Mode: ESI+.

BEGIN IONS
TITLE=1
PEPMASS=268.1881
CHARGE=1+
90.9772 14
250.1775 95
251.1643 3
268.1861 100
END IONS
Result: No confident match or formula. Eluted at 8.1 min.

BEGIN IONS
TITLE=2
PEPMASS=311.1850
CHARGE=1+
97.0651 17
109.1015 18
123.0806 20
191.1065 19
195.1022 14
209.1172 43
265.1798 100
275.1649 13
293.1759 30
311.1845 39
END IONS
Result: Ion formula C17H27O5+; adduct and structure open. Eluted at 8.2 min.
Peak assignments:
97.0651 C6H9O+
109.1015 C8H13+
123.0806 C8H11O+
191.1065 C12H15O2+
195.1022 C11H15O3+
209.1172 C12H17O3+
265.1798 C16H25O3+
275.1649 C17H23O3+
293.1759 C17H25O4+
311.1845 precursor

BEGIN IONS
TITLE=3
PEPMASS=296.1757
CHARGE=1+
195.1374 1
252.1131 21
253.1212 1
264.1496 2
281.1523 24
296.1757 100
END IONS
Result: Ion C18H22N3O+, likely [M+H]+ of C18H21N3O; structure open. Likely class: Pyrroles. Eluted at 8.4 min.
Peak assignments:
252.1131 C15H14N3O+
264.1496 C17H18N3+
281.1523 C17H19N3O+•
296.1757 precursor
Structure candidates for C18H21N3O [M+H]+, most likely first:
0.12 CCc1c(C)[nH]c(C=C2N=C(c3ccc[nH]3)C=C2OC)c1C
0.05 CCCCc1ccc(C=C2N=C(c3ccc[nH]3)C=C2OC)[nH]1
0.04 CCc1ccc(C=C2N=C(c3ccc(CC)[nH]3)C=C2OC)[nH]1
0.79 not listed

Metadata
Acquired on: Q Exactive
Study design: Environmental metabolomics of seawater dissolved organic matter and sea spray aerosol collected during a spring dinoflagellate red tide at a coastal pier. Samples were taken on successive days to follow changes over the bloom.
This injection: run type: blank; method: positive mode
Data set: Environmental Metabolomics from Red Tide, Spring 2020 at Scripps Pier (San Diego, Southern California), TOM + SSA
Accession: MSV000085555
